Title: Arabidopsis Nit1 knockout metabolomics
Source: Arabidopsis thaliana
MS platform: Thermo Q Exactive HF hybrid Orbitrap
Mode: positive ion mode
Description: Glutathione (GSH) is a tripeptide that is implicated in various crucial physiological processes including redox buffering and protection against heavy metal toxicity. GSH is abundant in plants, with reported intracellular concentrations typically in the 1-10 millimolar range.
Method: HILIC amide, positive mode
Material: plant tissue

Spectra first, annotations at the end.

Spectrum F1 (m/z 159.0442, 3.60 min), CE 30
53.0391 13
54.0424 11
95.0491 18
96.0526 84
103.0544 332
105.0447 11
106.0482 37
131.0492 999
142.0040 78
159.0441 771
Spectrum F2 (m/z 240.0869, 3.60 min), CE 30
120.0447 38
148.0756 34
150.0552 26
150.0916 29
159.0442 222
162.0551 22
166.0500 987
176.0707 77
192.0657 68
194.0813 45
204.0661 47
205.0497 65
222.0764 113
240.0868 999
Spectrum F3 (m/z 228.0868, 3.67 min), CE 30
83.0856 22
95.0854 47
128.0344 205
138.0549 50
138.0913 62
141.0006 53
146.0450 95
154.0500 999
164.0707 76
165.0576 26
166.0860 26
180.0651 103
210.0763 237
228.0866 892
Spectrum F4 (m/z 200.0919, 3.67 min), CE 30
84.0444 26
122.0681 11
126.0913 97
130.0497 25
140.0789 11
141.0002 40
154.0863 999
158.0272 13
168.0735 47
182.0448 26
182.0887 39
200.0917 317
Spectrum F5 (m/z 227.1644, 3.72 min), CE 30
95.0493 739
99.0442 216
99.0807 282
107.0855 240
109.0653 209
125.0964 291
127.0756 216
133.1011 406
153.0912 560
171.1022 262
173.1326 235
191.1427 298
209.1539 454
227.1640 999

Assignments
F1 (159.0442): The ion is C10H7O2+. May be an in-source fragment. (p = 1.00).
Annotated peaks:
- 103.0544: C8H7+
- 131.0492: C9H7O+
- 159.0441: precursor
F2 (240.0869): Likely formula C11H13NO5 ([M+H]+, ion C11H14NO5+).
Annotated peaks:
- 159.0442: C10H7O2+
- 166.0500: C8H8NO3+
- 176.0707: C10H10NO2+
- 192.0657: C10H10NO3+
- 194.0813: C10H12NO3+
- 204.0661: C11H10NO3+
- 205.0497: C11H9O4+
- 222.0764: C11H12NO4+
- 240.0868: precursor
F3 (228.0868): The ion is C10H14NO5+.
Annotated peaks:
- 95.0854: C7H11+
- 128.0344: C5H6NO3+
- 138.0549: C7H8NO2+
- 138.0913: C8H12NO+
- 146.0450: C5H8NO4+
- 154.0500: C7H8NO3+
- 164.0707: C9H10NO2+
- 180.0651: C9H10NO3+
- 210.0763: C10H12NO4+
- 228.0866: precursor
F4 (200.0919): The ion is C9H14NO4+. Likely class: Carboxylic acids and derivatives.
Annotated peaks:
- 126.0913: C7H12NO+
- 154.0863: C8H12NO2+
- 200.0917: precursor
F5 (227.1644): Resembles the [M+H]+ spectrum of 7-methylidene-10-oxo-4-propan-2-ylundec-5-enoic acid (C=C(C=CC(CCC(=O)O)C(C)C)CCC(C)=O, m/z 253.1798); the precursor differs by -C2H2. (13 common, 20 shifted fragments) So [M+H]+ of C13H22O3. The scaffold is a hypothesis.
Annotated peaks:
- 95.0493: C6H7O+
- 99.0442: C5H7O2+
- 107.0855: C8H11+
- 109.0653: C7H9O+
- 127.0756: C7H11O2+
- 133.1011: C10H13+
- 153.0912: C9H13O2+
- 173.1326: C13H17+
- 191.1427: C13H19O+
- 209.1539: C13H21O2+
- 227.1640: precursor
